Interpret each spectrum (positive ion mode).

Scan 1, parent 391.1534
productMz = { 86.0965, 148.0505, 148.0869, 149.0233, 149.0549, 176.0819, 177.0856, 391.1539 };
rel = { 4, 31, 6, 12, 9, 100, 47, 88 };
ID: Unassigned. tR 153 s.

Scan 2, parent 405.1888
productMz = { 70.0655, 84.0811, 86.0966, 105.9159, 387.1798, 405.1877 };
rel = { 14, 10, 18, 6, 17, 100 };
ion = ["C4H8N+", "C5H10N+", "C5H12N+", "", "C21H22F3N4+ loss of H2O", "C21H24F3N4O+ (precursor)"]
ID: Level 4: C21H23F3N4O | [M+H]+. tR 155 s.

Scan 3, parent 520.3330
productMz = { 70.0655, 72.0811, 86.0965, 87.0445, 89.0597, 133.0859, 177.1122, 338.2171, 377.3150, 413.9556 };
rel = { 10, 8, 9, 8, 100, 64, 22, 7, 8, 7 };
ion = ["", "", "", "C4H7O2+", "C4H9O2+", "C6H13O3+", "C8H17O4+", "", "", ""]
ID: undecaethylene glycol, OCCOCCOCCOCCOCCOCCOCCOCCOCCOCCOCCO; C22H46O12, [M+NH4]+. No standard was run. tR 160 s.
Chance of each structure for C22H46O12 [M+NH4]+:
- 93% undecaethylene glycol, OCCOCCOCCOCCOCCOCCOCCOCCOCCOCCOCCO
- 7% not listed

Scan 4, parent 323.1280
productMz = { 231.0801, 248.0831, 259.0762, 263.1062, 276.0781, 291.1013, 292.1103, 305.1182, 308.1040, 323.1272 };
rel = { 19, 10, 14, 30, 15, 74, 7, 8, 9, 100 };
ion = ["C17H11O+ loss of C3H8O3", "C17H12O2+•", "C18H11O2+ loss of C2H8O2", "C18H15O2+ loss of C2H4O2", "C18H12O3+•", "C19H15O3+ loss of CH4O", "", "C20H17O3+ loss of H2O", "C19H16O4+•", "C20H19O4+ (precursor)"]
ID: Composition C20H19O4+; not identified further. tR 162 s.

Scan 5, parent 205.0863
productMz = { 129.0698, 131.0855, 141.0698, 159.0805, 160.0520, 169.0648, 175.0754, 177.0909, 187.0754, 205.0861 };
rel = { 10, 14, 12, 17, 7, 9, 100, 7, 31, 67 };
ion = ["C10H9+ loss of C2H4O3", "C10H11+ loss of C2H2O3", "C11H9+ loss of CH2O2 + H2O", "C11H11O+ loss of CH2O2", "", "C12H9O+ loss of 2 H2O", "C11H11O2+ loss of CH2O", "", "C12H11O2+ loss of H2O", "C12H13O3+ (precursor)"]
ID: Level 3: related to the [M+H-H2O]+ ion of 1-[3-hydroxy-2-(2-hydroxypropan-2-yl)-2,3-dihydro-1-benzofuran-5-yl]ethanone, CC(=O)c1ccc2c(c1)C(O)C(C(C)(C)O)O2, with -CH2 (-14.0157 Da). Ion formula C12H13O3+. The scaffold is a hypothesis. tR 163 s.

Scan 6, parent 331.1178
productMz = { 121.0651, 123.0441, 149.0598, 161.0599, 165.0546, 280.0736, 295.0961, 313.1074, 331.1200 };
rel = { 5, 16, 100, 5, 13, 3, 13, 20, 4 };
ion = ["C8H9O+", "C7H7O2+", "C9H9O2+", "C10H9O2+", "C9H9O3+", "", "C18H15O4+ loss of 2 H2O", "C18H17O5+ loss of H2O", "C18H19O6+ (precursor)"]
ID: Likely formula C18H18O6 ([M+H]+, ion C18H19O6+). tR 165 s.
Chance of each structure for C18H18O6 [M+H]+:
- 13% 3,4-bis[(3,4-dihydroxyphenyl)methyl]oxolan-2-one, O=C1OCC(Cc2ccc(O)c(O)c2)C1Cc1ccc(O)c(O)c1
- 6% O=C1OCC(Cc2cc(O)cc(O)c2)C1Cc1cc(O)cc(O)c1 (in silico)
- 81% not listed

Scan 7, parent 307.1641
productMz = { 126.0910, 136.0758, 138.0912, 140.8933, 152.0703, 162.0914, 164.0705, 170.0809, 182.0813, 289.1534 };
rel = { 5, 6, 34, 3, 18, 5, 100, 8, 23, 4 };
ion = ["C7H12NO+", "C8H10NO+", "C8H12NO+", "", "C8H10NO2+", "C10H12NO+", "C9H10NO2+", "C8H12NO3+", "C9H12NO3+", ""]
ID: Composition C16H23N2O4+; not identified further. tR 167 s.

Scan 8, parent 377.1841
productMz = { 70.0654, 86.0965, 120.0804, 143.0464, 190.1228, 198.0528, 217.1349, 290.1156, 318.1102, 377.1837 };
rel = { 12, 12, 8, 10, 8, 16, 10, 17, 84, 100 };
ion = ["C4H8N+", "C5H12N+", "C8H10N+", "C8H8NaO+", "C12H16NO+", "C10H9NNaO2+", "", "C17H17NNaO2+ loss of C4H9NO", "C18H17NNaO3+ loss of C3H9N", "C21H26N2NaO3+ (precursor)"]
ID: Composition C21H26N2NaO3+; not identified further. This ion alone may not settle the call. tR 168 s.

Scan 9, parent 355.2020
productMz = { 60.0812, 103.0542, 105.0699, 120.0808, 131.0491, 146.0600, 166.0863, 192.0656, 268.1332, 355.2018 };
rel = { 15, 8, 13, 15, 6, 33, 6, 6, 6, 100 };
ion = ["C3H10N+", "C8H7+", "C8H9+", "C8H10N+", "C9H7O+", "C9H8NO+", "C9H12NO2+", "C10H10NO3+", "C17H18NO2+ loss of C4H9NO", "C21H27N2O3+ (precursor)"]
ID: Composition C21H27N2O3+; not identified further. tR 168 s.

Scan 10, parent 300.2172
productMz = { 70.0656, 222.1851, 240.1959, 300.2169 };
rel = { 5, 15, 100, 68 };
ion = ["C4H8N+", "C14H24NO+ loss of C2H6O3", "C14H26NO2+ loss of C2H4O2", "C16H30NO4+ (precursor)"]
ID: Composition C16H30NO4+; not identified further. tR 168 s.

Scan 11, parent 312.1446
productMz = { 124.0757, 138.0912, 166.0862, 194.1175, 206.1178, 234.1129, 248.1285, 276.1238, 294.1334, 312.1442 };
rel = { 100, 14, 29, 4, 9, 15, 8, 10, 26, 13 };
ion = ["C7H10NO+", "C8H12NO+", "C9H12NO2+", "", "C12H16NO2+", "C13H16NO3+ loss of C2H6O3", "C14H18NO3+ loss of CH2O2 + H2O", "C15H18NO4+ loss of 2 H2O", "C15H20NO5+ loss of H2O", "C15H22NO6+ (precursor)"]
ID: Composition C15H22NO6+; not identified further. tR 172 s.

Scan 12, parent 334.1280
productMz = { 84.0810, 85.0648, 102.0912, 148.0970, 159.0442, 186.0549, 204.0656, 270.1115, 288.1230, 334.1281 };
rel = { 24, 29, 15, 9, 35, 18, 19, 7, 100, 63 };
ion = ["C5H10N+", "C5H9O+", "C5H12NO+", "C6H14NO3+", "C10H7O2+", "C11H8NO2+", "C11H10NO3+", "", "C16H18NO4+ loss of CH2O2", "C17H20NO6+ (precursor)"]
ID: Ion C17H20NO6+; neutral C17H19NO6, RDBE 9; structure open. tR 173 s.

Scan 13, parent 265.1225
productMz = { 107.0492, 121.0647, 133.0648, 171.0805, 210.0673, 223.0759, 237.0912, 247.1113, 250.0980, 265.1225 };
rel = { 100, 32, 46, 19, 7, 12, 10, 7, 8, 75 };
ion = ["C7H7O+", "C8H9O+", "C9H9O+", "C12H11O+ loss of C6H6O", "", "C15H11O2+ loss of C3H6", "C16H13O2+ loss of C2H4", "C18H15O+ loss of H2O", "", "C18H17O2+ (precursor)"]
ID: Composition C18H17O2+; not identified further. tR 173 s.
Chance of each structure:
- 6% 5,6,11,12-tetrahydrochrysene-2,8-diol, Oc1ccc2c(c1)CCC1=C2CCc2cc(O)ccc21 as [M+H]+
- 4% 3'-methyl-2,2'-spirobi[1,3-dihydroindene]-1',5,5'-triol, CC1c2cc(O)ccc2C(O)C12Cc1ccc(O)cc1C2 as [M+H-H2O]+
- 90% not listed

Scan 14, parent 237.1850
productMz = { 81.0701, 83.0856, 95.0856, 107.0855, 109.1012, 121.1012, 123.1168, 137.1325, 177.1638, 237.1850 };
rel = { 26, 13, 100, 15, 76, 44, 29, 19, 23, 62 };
ion = ["C6H9+", "C6H11+", "C7H11+", "C8H11+", "C8H13+", "C9H13+", "C9H15+", "C10H17+", "C13H21+ loss of C2H4O2", "C15H25O2+ (precursor)"]
ID: Composition C15H25O2+; not identified further. tR 173 s.

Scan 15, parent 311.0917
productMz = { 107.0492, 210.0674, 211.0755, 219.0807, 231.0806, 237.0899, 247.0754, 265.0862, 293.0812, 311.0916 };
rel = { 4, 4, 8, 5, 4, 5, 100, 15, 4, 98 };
ion = ["C7H7O+", "", "C14H11O2+", "C16H11O+ loss of C2H4O4", "", "", "C17H11O2+ loss of CH2O2 + H2O", "C17H13O3+ loss of CH2O2", "", "C18H15O5+ (precursor)"]
ID: Likely formula C18H14O5 ([M+H]+, ion C18H15O5+). tR 175 s.

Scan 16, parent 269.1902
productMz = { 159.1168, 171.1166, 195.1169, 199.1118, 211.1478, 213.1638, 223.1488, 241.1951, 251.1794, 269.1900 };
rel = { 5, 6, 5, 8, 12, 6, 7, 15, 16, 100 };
ion = ["C12H15+", "C13H15+ loss of C6H10O", "C15H15+ loss of C4H10O", "C14H15O+ loss of C5H10", "C16H19+ loss of C3H6O", "C16H21+ loss of C3H4O", "C17H19+ loss of C2H6O", "C18H25+ loss of CO", "C19H23+ loss of H2O", "C19H25O+ (precursor)"]
ID: Composition C19H25O+; not identified further. tR 175 s.

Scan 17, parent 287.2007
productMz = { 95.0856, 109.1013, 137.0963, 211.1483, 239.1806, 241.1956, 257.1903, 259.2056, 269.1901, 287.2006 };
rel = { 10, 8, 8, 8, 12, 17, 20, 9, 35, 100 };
ion = ["C7H11+", "C8H13+", "C9H13O+", "C16H19+ loss of C3H8O2", "C18H23+ loss of CH4O2", "C18H25+ loss of CH2O2", "C18H25O+ loss of CH2O", "C18H27O+ loss of CO", "C19H25O+ loss of H2O", "C19H27O2+ (precursor)"]
ID: Composition C19H27O2+; not identified further. tR 176 s.

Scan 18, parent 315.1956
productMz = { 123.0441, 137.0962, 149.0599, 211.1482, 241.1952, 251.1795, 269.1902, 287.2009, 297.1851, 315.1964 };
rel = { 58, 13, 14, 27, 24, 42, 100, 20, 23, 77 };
ion = ["C7H7O2+", "C9H13O+", "C9H9O2+", "C16H19+", "C18H25+ loss of C2H2O3", "C19H23+ loss of CH2O2 + H2O", "C19H25O+ loss of CH2O2", "C19H27O2+ loss of CO", "C20H25O2+ loss of H2O", "C20H27O3+ (precursor)"]
ID: Composition C20H27O3+; not identified further. tR 176 s.

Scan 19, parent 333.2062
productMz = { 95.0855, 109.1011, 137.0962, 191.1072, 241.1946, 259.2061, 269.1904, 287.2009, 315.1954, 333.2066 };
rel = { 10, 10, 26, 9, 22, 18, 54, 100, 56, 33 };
ion = ["C7H11+", "C8H13+", "C9H13O+", "C12H15O2+", "C18H25+ loss of C2H4O4", "C18H27O+ loss of C2H2O3", "C19H25O+ loss of CH2O2 + H2O", "C19H27O2+ loss of CH2O2", "C20H27O3+ loss of H2O", "C20H29O4+ (precursor)"]
ID: Composition C20H29O4+; not identified further. tR 176 s.

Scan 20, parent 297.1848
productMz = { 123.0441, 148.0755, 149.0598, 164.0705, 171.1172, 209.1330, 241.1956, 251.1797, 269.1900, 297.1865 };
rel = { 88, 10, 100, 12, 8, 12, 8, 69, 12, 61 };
ion = ["C7H7O2+", "", "C9H9O2+", "", "C13H15+", "C16H17+ loss of C4H8O2", "C18H25+ loss of C2O2", "C19H23+ loss of CH2O2", "C19H25O+ loss of CO", "C20H25O2+ (precursor)"]
ID: Composition C20H25O2+; not identified further. tR 176 s.

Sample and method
Organism: Homo sapiens
Acquired on: Q Exactive
Study design: Pilot metabolomics of people with rheumatoid arthritis on a diet intervention. Feces, blood plasma and blood serum were sampled before (day -14), at start (day 0) and after (day +14) the diet.
Run details: clinical group: rheumatoid arthritis; material: feces; time: 14 days after diet start; treatment: Rox diet
Data set: Pilot Data - Human Rheumatoid arthritis
MassIVE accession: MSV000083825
